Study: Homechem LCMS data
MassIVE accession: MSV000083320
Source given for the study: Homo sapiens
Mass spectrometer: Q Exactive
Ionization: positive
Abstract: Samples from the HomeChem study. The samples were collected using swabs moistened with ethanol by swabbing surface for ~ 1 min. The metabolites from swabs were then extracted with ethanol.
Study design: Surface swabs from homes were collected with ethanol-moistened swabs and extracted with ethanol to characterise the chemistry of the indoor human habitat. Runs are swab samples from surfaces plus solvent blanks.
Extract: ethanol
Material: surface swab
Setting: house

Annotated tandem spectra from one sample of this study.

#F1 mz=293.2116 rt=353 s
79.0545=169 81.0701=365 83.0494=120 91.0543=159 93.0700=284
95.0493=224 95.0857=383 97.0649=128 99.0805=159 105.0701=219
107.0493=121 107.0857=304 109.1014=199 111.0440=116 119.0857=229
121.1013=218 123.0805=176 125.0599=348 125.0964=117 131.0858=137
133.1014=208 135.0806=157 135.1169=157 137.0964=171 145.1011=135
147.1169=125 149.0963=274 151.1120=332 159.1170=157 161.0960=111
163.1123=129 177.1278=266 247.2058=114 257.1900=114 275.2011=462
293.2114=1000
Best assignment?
The ion is C18H29O3+.
Peak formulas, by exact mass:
  79.0545 = C6H7+
  81.0701 = C6H9+
  83.0494 = C5H7O+
  91.0543 = C7H7+
  93.0700 = C7H9+
  95.0493 = C6H7O+ (loss of C12H22O2)
  95.0857 = C7H11+ (loss of C11H18O3)
  97.0649 = C6H9O+ (loss of C12H20O2)
  99.0805 = C6H11O+ (loss of C12H18O2)
  105.0701 = C8H9+ (loss of C10H20O3)
  107.0493 = C7H7O+ (loss of C11H22O2)
  107.0857 = C8H11+ (loss of C10H18O3)
  109.1014 = C8H13+ (loss of C10H16O3)
  111.0440 = C6H7O2+ (loss of C12H22O)
  119.0857 = C9H11+ (loss of C9H18O3)
  125.0599 = C7H9O2+ (loss of C11H20O)
  131.0858 = C10H11+ (loss of C8H18O3)
  135.1169 = C10H15+ (loss of C8H14O3)
  137.0964 = C9H13O+ (loss of C9H16O2)
  145.1011 = C11H13+ (loss of C7H16O3)
  147.1169 = C11H15+ (loss of C7H14O3)
  149.0963 = C10H13O+ (loss of C8H16O2)
  151.1120 = C10H15O+ (loss of C8H14O2)
  159.1170 = C12H15+ (loss of C6H14O3)
  161.0960 = C11H13O+ (loss of C7H16O2)
  163.1123 = C11H15O+ (loss of C7H14O2)
  177.1278 = C12H17O+ (loss of C6H12O2)
  247.2058 = C17H27O+ (loss of CH2O2)
  257.1900 = C18H25O+ (loss of 2 H2O)
  275.2011 = C18H27O2+ (loss of H2O)
  293.2114 = C18H29O3+ precursor

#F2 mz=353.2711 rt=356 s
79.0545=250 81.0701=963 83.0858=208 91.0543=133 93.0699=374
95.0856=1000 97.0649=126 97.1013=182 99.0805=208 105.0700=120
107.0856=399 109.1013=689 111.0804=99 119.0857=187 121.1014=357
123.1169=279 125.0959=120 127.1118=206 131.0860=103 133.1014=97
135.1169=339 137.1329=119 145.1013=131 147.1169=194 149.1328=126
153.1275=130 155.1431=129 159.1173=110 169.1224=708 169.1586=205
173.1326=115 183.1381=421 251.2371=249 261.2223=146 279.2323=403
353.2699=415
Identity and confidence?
The ion is C21H37O4+.
Peak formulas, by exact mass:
  79.0545 = C6H7+
  81.0701 = C6H9+
  83.0858 = C6H11+
  91.0543 = C7H7+
  93.0699 = C7H9+
  95.0856 = C7H11+
  97.0649 = C6H9O+
  97.1013 = C7H13+
  99.0805 = C6H11O+
  105.0700 = C8H9+
  107.0856 = C8H11+
  109.1013 = C8H13+
  111.0804 = C7H11O+
  119.0857 = C9H11+
  123.1169 = C9H15+
  127.1118 = C8H15O+
  131.0860 = C10H11+
  135.1169 = C10H15+
  137.1329 = C10H17+
  145.1013 = C11H13+
  147.1169 = C11H15+
  149.1328 = C11H17+
  153.1275 = C10H17O+
  155.1431 = C10H19O+ (loss of C11H18O3)
  159.1173 = C12H15+ (loss of C9H22O4)
  169.1224 = C10H17O2+ (loss of C11H20O2)
  169.1586 = C11H21O+ (loss of C10H16O3)
  173.1326 = C13H17+ (loss of C8H20O4)
  183.1381 = C11H19O2+ (loss of C10H18O2)
  251.2371 = C17H31O+ (loss of C4H6O3)
  261.2223 = C18H29O+ (loss of C3H8O3)
  279.2323 = C18H31O2+ (loss of C3H6O2)
  353.2699 = C21H37O4+ precursor

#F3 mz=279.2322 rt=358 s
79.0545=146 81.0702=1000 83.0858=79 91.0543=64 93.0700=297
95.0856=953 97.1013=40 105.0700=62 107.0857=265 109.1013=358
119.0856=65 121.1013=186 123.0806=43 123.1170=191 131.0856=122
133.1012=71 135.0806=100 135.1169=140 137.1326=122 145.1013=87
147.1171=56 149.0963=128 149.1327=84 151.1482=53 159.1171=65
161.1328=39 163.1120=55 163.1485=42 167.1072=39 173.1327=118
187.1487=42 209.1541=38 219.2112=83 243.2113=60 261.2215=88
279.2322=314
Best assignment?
The ion is C18H31O2+.
Peak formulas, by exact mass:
  79.0545 = C6H7+
  81.0702 = C6H9+ (loss of C12H22O2)
  83.0858 = C6H11+ (loss of C12H20O2)
  91.0543 = C7H7+ (loss of C11H24O2)
  93.0700 = C7H9+ (loss of C11H22O2)
  95.0856 = C7H11+ (loss of C11H20O2)
  97.1013 = C7H13+ (loss of C11H18O2)
  105.0700 = C8H9+ (loss of C10H22O2)
  107.0857 = C8H11+ (loss of C10H20O2)
  109.1013 = C8H13+ (loss of C10H18O2)
  119.0856 = C9H11+ (loss of C9H20O2)
  123.1170 = C9H15+ (loss of C9H16O2)
  131.0856 = C10H11+ (loss of C8H20O2)
  135.1169 = C10H15+ (loss of C8H16O2)
  137.1326 = C10H17+ (loss of C8H14O2)
  145.1013 = C11H13+ (loss of C7H18O2)
  147.1171 = C11H15+ (loss of C7H16O2)
  149.0963 = C10H13O+ (loss of C8H18O)
  149.1327 = C11H17+ (loss of C7H14O2)
  151.1482 = C11H19+ (loss of C7H12O2)
  163.1120 = C11H15O+ (loss of C7H16O)
  163.1485 = C12H19+ (loss of C6H12O2)
  219.2112 = C16H27+ (loss of C2H4O2)
  243.2113 = C18H27+ (loss of 2 H2O)
  261.2215 = C18H29O+ (loss of H2O)
  279.2322 = C18H31O2+ precursor

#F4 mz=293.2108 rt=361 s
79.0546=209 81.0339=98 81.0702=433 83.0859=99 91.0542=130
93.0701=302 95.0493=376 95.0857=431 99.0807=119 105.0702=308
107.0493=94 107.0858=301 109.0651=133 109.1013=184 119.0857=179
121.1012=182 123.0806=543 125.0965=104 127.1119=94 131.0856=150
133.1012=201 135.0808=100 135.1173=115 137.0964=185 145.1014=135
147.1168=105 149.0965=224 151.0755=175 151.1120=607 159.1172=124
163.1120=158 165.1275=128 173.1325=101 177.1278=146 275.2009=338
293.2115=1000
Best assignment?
The ion is C18H29O3+.
Peak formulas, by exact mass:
  79.0546 = C6H7+
  81.0339 = C5H5O+
  81.0702 = C6H9+
  83.0859 = C6H11+
  91.0542 = C7H7+
  93.0701 = C7H9+
  95.0493 = C6H7O+ (loss of C12H22O2)
  95.0857 = C7H11+ (loss of C11H18O3)
  99.0807 = C6H11O+ (loss of C12H18O2)
  105.0702 = C8H9+ (loss of C10H20O3)
  107.0493 = C7H7O+ (loss of C11H22O2)
  107.0858 = C8H11+ (loss of C10H18O3)
  109.0651 = C7H9O+ (loss of C11H20O2)
  109.1013 = C8H13+ (loss of C10H16O3)
  119.0857 = C9H11+ (loss of C9H18O3)
  127.1119 = C8H15O+ (loss of C10H14O2)
  131.0856 = C10H11+ (loss of C8H18O3)
  135.1173 = C10H15+ (loss of C8H14O3)
  137.0964 = C9H13O+ (loss of C9H16O2)
  145.1014 = C11H13+ (loss of C7H16O3)
  147.1168 = C11H15+ (loss of C7H14O3)
  149.0965 = C10H13O+ (loss of C8H16O2)
  151.0755 = C9H11O2+ (loss of C9H18O)
  151.1120 = C10H15O+ (loss of C8H14O2)
  159.1172 = C12H15+ (loss of C6H14O3)
  163.1120 = C11H15O+ (loss of C7H14O2)
  165.1275 = C11H17O+ (loss of C7H12O2)
  173.1325 = C13H17+ (loss of C5H12O3)
  177.1278 = C12H17O+ (loss of C6H12O2)
  275.2009 = C18H27O2+ (loss of H2O)
  293.2115 = C18H29O3+ precursor

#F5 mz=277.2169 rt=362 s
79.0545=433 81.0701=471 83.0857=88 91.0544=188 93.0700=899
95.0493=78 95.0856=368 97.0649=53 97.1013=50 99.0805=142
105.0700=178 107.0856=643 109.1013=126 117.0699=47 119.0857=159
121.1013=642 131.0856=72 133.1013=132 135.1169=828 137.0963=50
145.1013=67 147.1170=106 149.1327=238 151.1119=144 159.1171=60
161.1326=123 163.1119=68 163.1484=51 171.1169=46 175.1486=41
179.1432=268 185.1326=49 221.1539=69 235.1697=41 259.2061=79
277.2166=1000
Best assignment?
The ion is C18H29O2+. Possibly formed in the source.
Peak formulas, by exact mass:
  79.0545 = C6H7+ (loss of C12H22O2)
  81.0701 = C6H9+ (loss of C12H20O2)
  83.0857 = C6H11+ (loss of C12H18O2)
  91.0544 = C7H7+ (loss of C11H22O2)
  93.0700 = C7H9+ (loss of C11H20O2)
  95.0493 = C6H7O+ (loss of C12H22O)
  95.0856 = C7H11+ (loss of C11H18O2)
  97.0649 = C6H9O+ (loss of C12H20O)
  97.1013 = C7H13+ (loss of C11H16O2)
  99.0805 = C6H11O+ (loss of C12H18O)
  105.0700 = C8H9+ (loss of C10H20O2)
  107.0856 = C8H11+ (loss of C10H18O2)
  109.1013 = C8H13+ (loss of C10H16O2)
  117.0699 = C9H9+ (loss of C9H20O2)
  119.0857 = C9H11+ (loss of C9H18O2)
  131.0856 = C10H11+ (loss of C8H18O2)
  135.1169 = C10H15+ (loss of C8H14O2)
  137.0963 = C9H13O+ (loss of C9H16O)
  145.1013 = C11H13+ (loss of C7H16O2)
  147.1170 = C11H15+ (loss of C7H14O2)
  149.1327 = C11H17+ (loss of C7H12O2)
  151.1119 = C10H15O+ (loss of C8H14O)
  159.1171 = C12H15+ (loss of C6H14O2)
  161.1326 = C12H17+ (loss of C6H12O2)
  163.1119 = C11H15O+ (loss of C7H14O)
  163.1484 = C12H19+ (loss of C6H10O2)
  175.1486 = C13H19+ (loss of C5H10O2)
  179.1432 = C12H19O+ (loss of C6H10O)
  221.1539 = C14H21O2+ (loss of C4H8)
  235.1697 = C15H23O2+ (loss of C3H6)
  259.2061 = C18H27O+ (loss of H2O)
  277.2166 = C18H29O2+ precursor

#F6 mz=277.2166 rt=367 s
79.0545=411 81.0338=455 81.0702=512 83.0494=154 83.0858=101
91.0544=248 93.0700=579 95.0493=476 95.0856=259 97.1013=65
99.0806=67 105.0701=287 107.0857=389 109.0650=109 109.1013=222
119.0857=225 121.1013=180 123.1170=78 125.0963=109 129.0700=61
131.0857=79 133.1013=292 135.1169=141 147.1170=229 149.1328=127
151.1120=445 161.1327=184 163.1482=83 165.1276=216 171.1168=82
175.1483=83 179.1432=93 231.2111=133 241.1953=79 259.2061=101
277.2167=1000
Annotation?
The ion is C18H29O2+. Possibly formed in the source.
Peak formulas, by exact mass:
  79.0545 = C6H7+ (loss of C12H22O2)
  81.0338 = C5H5O+ (loss of C13H24O)
  81.0702 = C6H9+ (loss of C12H20O2)
  83.0494 = C5H7O+ (loss of C13H22O)
  83.0858 = C6H11+ (loss of C12H18O2)
  91.0544 = C7H7+ (loss of C11H22O2)
  93.0700 = C7H9+ (loss of C11H20O2)
  95.0493 = C6H7O+ (loss of C12H22O)
  95.0856 = C7H11+ (loss of C11H18O2)
  97.1013 = C7H13+ (loss of C11H16O2)
  99.0806 = C6H11O+ (loss of C12H18O)
  105.0701 = C8H9+ (loss of C10H20O2)
  107.0857 = C8H11+ (loss of C10H18O2)
  109.0650 = C7H9O+ (loss of C11H20O)
  109.1013 = C8H13+ (loss of C10H16O2)
  119.0857 = C9H11+ (loss of C9H18O2)
  123.1170 = C9H15+ (loss of C9H14O2)
  129.0700 = C10H9+ (loss of C8H20O2)
  131.0857 = C10H11+ (loss of C8H18O2)
  135.1169 = C10H15+ (loss of C8H14O2)
  147.1170 = C11H15+ (loss of C7H14O2)
  149.1328 = C11H17+ (loss of C7H12O2)
  151.1120 = C10H15O+ (loss of C8H14O)
  161.1327 = C12H17+ (loss of C6H12O2)
  163.1482 = C12H19+ (loss of C6H10O2)
  165.1276 = C11H17O+ (loss of C7H12O)
  175.1483 = C13H19+ (loss of C5H10O2)
  179.1432 = C12H19O+ (loss of C6H10O)
  231.2111 = C17H27+ (loss of CH2O2)
  241.1953 = C18H25+ (loss of 2 H2O)
  259.2061 = C18H27O+ (loss of H2O)
  277.2167 = C18H29O2+ precursor

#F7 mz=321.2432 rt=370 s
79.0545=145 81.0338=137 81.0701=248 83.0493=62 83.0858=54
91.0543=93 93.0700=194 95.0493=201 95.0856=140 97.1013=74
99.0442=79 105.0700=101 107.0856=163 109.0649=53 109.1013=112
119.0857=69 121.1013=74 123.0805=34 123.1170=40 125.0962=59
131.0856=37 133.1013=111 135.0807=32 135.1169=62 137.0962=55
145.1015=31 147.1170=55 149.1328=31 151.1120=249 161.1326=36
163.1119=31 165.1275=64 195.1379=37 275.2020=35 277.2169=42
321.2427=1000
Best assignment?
The ion is C20H33O3+.
Peak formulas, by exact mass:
  79.0545 = C6H7+
  81.0338 = C5H5O+
  81.0701 = C6H9+
  83.0493 = C5H7O+
  83.0858 = C6H11+
  91.0543 = C7H7+
  93.0700 = C7H9+
  95.0493 = C6H7O+
  95.0856 = C7H11+
  97.1013 = C7H13+
  99.0442 = C5H7O2+
  105.0700 = C8H9+
  107.0856 = C8H11+
  109.0649 = C7H9O+
  109.1013 = C8H13+
  119.0857 = C9H11+
  123.1170 = C9H15+ (loss of C11H18O3)
  131.0856 = C10H11+ (loss of C10H22O3)
  135.1169 = C10H15+ (loss of C10H18O3)
  137.0962 = C9H13O+ (loss of C11H20O2)
  145.1015 = C11H13+ (loss of C9H20O3)
  147.1170 = C11H15+ (loss of C9H18O3)
  149.1328 = C11H17+ (loss of C9H16O3)
  151.1120 = C10H15O+ (loss of C10H18O2)
  161.1326 = C12H17+ (loss of C8H16O3)
  163.1119 = C11H15O+ (loss of C9H18O2)
  165.1275 = C11H17O+ (loss of C9H16O2)
  195.1379 = C12H19O2+ (loss of C8H14O)
  275.2020 = C18H27O2+ (loss of C2H6O)
  277.2169 = C18H29O2+ (loss of C2H4O)
  321.2427 = C20H33O3+ precursor

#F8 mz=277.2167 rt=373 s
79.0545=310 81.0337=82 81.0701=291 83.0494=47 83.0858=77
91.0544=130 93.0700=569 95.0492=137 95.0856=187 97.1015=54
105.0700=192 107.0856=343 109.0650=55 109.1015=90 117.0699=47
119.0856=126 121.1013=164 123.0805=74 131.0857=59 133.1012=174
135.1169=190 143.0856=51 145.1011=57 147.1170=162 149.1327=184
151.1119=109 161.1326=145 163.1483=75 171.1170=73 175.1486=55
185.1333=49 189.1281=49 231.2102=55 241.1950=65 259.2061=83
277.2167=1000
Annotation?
The ion is C18H29O2+.
Peak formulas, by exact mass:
  79.0545 = C6H7+ (loss of C12H22O2)
  81.0337 = C5H5O+ (loss of C13H24O)
  81.0701 = C6H9+ (loss of C12H20O2)
  83.0494 = C5H7O+ (loss of C13H22O)
  83.0858 = C6H11+ (loss of C12H18O2)
  91.0544 = C7H7+ (loss of C11H22O2)
  93.0700 = C7H9+ (loss of C11H20O2)
  95.0492 = C6H7O+ (loss of C12H22O)
  95.0856 = C7H11+ (loss of C11H18O2)
  97.1015 = C7H13+ (loss of C11H16O2)
  105.0700 = C8H9+ (loss of C10H20O2)
  107.0856 = C8H11+ (loss of C10H18O2)
  109.0650 = C7H9O+ (loss of C11H20O)
  109.1015 = C8H13+ (loss of C10H16O2)
  117.0699 = C9H9+ (loss of C9H20O2)
  119.0856 = C9H11+ (loss of C9H18O2)
  131.0857 = C10H11+ (loss of C8H18O2)
  135.1169 = C10H15+ (loss of C8H14O2)
  143.0856 = C11H11+ (loss of C7H18O2)
  145.1011 = C11H13+ (loss of C7H16O2)
  147.1170 = C11H15+ (loss of C7H14O2)
  149.1327 = C11H17+ (loss of C7H12O2)
  151.1119 = C10H15O+ (loss of C8H14O)
  161.1326 = C12H17+ (loss of C6H12O2)
  163.1483 = C12H19+ (loss of C6H10O2)
  175.1486 = C13H19+ (loss of C5H10O2)
  189.1281 = C13H17O+ (loss of C5H12O)
  231.2102 = C17H27+ (loss of CH2O2)
  241.1950 = C18H25+ (loss of 2 H2O)
  259.2061 = C18H27O+ (loss of H2O)
  277.2167 = C18H29O2+ precursor

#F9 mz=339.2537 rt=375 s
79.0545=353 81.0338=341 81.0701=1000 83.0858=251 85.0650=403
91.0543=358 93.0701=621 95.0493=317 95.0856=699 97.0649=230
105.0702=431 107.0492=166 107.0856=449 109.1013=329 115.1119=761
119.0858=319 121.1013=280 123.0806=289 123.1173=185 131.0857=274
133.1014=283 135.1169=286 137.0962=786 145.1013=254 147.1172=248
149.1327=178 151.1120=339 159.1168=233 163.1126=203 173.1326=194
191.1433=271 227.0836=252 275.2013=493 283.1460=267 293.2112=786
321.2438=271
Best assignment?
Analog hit: FA 18:2;O3 | [M+H-H2O]+ | delta +28.0313 | +C2H4. That gives C20H35O4+. The link is tentative.
Peak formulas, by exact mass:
  79.0545 = C6H7+
  81.0701 = C6H9+
  83.0858 = C6H11+
  91.0543 = C7H7+
  93.0701 = C7H9+
  95.0493 = C6H7O+
  95.0856 = C7H11+
  97.0649 = C6H9O+
  105.0702 = C8H9+
  107.0856 = C8H11+
  109.1013 = C8H13+
  119.0858 = C9H11+
  123.1173 = C9H15+
  131.0857 = C10H11+
  135.1169 = C10H15+
  137.0962 = C9H13O+
  145.1013 = C11H13+ (loss of C9H22O4)
  147.1172 = C11H15+ (loss of C9H20O4)
  149.1327 = C11H17+ (loss of C9H18O4)
  151.1120 = C10H15O+ (loss of C10H20O3)
  159.1168 = C12H15+ (loss of C8H20O4)
  163.1126 = C11H15O+ (loss of C9H20O3)
  173.1326 = C13H17+ (loss of C7H18O4)
  191.1433 = C13H19O+ (loss of C7H16O3)
  275.2013 = C18H27O2+ (loss of C2H8O2)
  293.2112 = C18H29O3+ (loss of C2H6O)
  321.2438 = C20H33O3+ (loss of H2O)

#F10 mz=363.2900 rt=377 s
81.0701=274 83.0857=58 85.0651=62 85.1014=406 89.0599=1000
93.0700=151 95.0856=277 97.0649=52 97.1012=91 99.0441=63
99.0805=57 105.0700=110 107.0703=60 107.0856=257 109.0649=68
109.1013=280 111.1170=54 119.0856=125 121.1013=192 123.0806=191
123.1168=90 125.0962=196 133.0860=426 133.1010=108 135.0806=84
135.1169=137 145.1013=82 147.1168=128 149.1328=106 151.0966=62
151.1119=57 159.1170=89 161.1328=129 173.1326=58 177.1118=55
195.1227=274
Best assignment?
The ion is C23H39O3+. This ion alone may not settle the call.
Peak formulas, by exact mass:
  81.0701 = C6H9+
  83.0857 = C6H11+
  85.0651 = C5H9O+
  85.1014 = C6H13+
  93.0700 = C7H9+
  95.0856 = C7H11+
  97.0649 = C6H9O+
  97.1012 = C7H13+
  99.0441 = C5H7O2+
  99.0805 = C6H11O+
  105.0700 = C8H9+
  107.0703 = C4H11O3+
  107.0856 = C8H11+
  109.0649 = C7H9O+
  109.1013 = C8H13+
  111.1170 = C8H15+
  119.0856 = C9H11+
  123.1168 = C9H15+
  135.1169 = C10H15+
  145.1013 = C11H13+
  147.1168 = C11H15+
  149.1328 = C11H17+
  151.1119 = C10H15O+
  159.1170 = C12H15+
  161.1328 = C12H17+
  173.1326 = C13H17+ (loss of C10H22O3)

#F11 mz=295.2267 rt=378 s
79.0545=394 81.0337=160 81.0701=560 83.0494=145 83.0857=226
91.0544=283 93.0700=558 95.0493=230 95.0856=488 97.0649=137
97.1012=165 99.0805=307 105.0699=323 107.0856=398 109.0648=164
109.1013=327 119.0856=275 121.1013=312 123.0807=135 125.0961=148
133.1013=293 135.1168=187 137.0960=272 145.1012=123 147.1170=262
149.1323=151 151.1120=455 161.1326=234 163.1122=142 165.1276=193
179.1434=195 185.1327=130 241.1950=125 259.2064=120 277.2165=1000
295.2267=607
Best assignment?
The ion is C18H31O3+.
Peak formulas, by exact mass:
  79.0545 = C6H7+
  81.0337 = C5H5O+
  81.0701 = C6H9+
  83.0494 = C5H7O+
  83.0857 = C6H11+
  91.0544 = C7H7+
  93.0700 = C7H9+
  95.0493 = C6H7O+
  95.0856 = C7H11+
  97.0649 = C6H9O+ (loss of C12H22O2)
  97.1012 = C7H13+ (loss of C11H18O3)
  99.0805 = C6H11O+ (loss of C12H20O2)
  105.0699 = C8H9+ (loss of C10H22O3)
  107.0856 = C8H11+ (loss of C10H20O3)
  109.0648 = C7H9O+ (loss of C11H22O2)
  109.1013 = C8H13+ (loss of C10H18O3)
  119.0856 = C9H11+ (loss of C9H20O3)
  135.1168 = C10H15+ (loss of C8H16O3)
  137.0960 = C9H13O+ (loss of C9H18O2)
  145.1012 = C11H13+ (loss of C7H18O3)
  147.1170 = C11H15+ (loss of C7H16O3)
  149.1323 = C11H17+ (loss of C7H14O3)
  151.1120 = C10H15O+ (loss of C8H16O2)
  161.1326 = C12H17+ (loss of C6H14O3)
  163.1122 = C11H15O+ (loss of C7H16O2)
  165.1276 = C11H17O+ (loss of C7H14O2)
  179.1434 = C12H19O+ (loss of C6H12O2)
  241.1950 = C18H25+ (loss of 3 H2O)
  259.2064 = C18H27O+ (loss of 2 H2O)
  277.2165 = C18H29O2+ (loss of H2O)
  295.2267 = C18H31O3+ precursor

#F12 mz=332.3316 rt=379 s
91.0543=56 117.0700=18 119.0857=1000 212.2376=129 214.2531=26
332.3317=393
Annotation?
The ion is C23H42N+.
Peak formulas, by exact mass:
  91.0543 = C7H7+
  119.0857 = C9H11+
  212.2376 = C14H30N+ (loss of C9H12)
  332.3317 = C23H42N+ precursor
